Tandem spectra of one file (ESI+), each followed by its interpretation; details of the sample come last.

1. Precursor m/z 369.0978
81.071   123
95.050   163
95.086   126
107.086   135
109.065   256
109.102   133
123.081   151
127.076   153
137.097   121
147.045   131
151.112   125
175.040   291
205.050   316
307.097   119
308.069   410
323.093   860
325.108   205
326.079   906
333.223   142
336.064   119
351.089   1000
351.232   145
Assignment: Main product ions: 351.089 C20H15O6+, 323.093 C19H15O5+. Composition C20H17O7+; not identified further. Observed at 833 s.

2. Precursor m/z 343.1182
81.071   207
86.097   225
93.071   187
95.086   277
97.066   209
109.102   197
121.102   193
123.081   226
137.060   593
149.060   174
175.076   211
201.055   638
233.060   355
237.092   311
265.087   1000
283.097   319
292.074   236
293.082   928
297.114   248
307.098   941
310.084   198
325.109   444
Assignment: Peaks explained: 307.098 C19H15O4+, 293.082 C18H13O4+, 265.087 C17H13O3+. The ion is best explained as C19H19O6+. Observed at 834 s.

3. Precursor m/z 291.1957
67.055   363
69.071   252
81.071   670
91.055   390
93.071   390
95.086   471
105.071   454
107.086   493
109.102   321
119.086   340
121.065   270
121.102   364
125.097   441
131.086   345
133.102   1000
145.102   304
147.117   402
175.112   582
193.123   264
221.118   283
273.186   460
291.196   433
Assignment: Fragment formulas: 175.112 C12H15O+, 133.102 C10H13+, 107.086 C8H11+, 81.071 C6H9+. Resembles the [M+H-H2O]+ spectrum of FA 18:4;O (m/z 275.2006); the precursor differs by +O. That gives C18H27O3+. Reads as an extra oxygen (hydroxylated or oxidized form). The scaffold is a hypothesis. Observed at 834 s.

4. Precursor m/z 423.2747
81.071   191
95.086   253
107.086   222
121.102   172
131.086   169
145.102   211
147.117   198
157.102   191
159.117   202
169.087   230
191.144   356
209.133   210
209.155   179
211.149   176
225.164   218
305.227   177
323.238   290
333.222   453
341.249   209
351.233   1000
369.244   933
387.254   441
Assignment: Peaks explained: 387.254 C24H35O4+, 369.244 C24H33O3+, 351.233 C24H31O2+, 333.222 C24H29O+. Level 3: related to the [M+H]+ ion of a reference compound, CC(CCC(=O)O)C1CCC2C3C(=O)C(O)C4CC(O)CCC4(C)C3CCC12C, with +O (+15.9949 Da). Likely C24H38O6, observed as [M+H]+. The scaffold is a hypothesis. Observed at 835 s.

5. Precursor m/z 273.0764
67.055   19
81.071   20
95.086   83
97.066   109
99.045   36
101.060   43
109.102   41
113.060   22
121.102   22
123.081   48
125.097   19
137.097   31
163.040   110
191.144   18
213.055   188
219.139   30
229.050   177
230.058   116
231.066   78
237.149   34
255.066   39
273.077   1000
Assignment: Peaks explained: 229.050 C13H9O4+, 213.055 C13H9O3+. Composition C15H13O5+; not identified further. Observed at 835 s.

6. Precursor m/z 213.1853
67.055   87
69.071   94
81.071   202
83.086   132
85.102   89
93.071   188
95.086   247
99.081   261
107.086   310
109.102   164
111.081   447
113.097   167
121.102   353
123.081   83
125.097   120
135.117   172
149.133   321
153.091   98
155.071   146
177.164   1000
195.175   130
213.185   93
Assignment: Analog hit: 5-Dodecanolide | CCCCCCCC1CCCC(=O)O1 | [M+H]+ | delta +14.0157 | +CH2. Formula C13H24O2, [M+H]+. Probably one more CH2 (methylated form or homolog); the site is not known. The link is tentative. Observed at 838 s.

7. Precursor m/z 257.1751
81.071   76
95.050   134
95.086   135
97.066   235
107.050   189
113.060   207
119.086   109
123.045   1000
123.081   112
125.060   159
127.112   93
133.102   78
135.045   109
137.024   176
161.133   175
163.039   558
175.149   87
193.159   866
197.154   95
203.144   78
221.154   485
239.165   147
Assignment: Main product ions: 193.159 C13H21O+, 123.045 C7H7O2+. C14H25O4+; most likely C14H24O4 as [M+H]+. No structure assigned. Observed at 838 s.

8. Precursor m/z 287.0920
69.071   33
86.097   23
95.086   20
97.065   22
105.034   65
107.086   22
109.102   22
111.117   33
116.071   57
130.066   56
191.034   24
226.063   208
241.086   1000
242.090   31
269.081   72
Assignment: C16H15O5+; most likely C16H14O5 as [M+H]+. No structure assigned. Observed at 839 s.

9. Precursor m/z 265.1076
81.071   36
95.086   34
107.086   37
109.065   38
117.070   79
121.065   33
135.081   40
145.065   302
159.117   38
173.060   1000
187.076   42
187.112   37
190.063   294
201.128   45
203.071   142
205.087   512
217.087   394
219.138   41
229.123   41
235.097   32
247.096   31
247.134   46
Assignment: Fragment formulas: 205.087 C12H13O3+, 173.060 C11H9O2+. Composition C14H17O5+; not identified further. Observed at 840 s.

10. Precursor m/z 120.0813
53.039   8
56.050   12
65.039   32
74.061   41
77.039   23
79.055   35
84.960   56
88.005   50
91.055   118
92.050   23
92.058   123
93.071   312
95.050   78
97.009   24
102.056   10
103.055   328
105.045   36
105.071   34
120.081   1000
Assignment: Fragment formulas: 103.055 C8H7+, 93.071 C7H9+, 91.055 C7H7+, 79.055 C6H7+, 77.039 C6H5+, 65.039 C5H5+. Composition C8H10N+; not identified further. Observed at 840 s.

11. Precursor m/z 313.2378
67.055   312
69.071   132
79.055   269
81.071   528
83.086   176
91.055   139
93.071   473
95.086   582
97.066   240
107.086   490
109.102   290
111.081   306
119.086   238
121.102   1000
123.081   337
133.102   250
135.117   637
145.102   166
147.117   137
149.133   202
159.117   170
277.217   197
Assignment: Assigned ions: 135.117 C10H15+, 121.102 C9H13+, 95.086 C7H11+. Composition C18H33O4+; not identified further. Observed at 841 s.

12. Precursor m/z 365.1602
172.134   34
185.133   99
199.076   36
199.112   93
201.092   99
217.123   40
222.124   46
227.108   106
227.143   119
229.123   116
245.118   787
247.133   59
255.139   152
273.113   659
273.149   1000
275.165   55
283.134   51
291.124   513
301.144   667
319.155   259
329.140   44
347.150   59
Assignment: Assigned ions: 301.144 C18H21O4+, 273.149 C17H21O3+, 245.118 C15H17O3+. C19H25O7+; most likely C19H24O7 as [M+H]+. No structure assigned. Observed at 841 s.

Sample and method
Sample origin: Mus musculus
Instrument: Q-Exactive
Study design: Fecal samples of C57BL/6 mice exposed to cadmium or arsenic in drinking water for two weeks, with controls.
Material: feces
Time: 2 weeks exposure
Medium: drinking water
Method: nanoLC Q-Exactive positive DDA
Strain: C57BL/6
Title: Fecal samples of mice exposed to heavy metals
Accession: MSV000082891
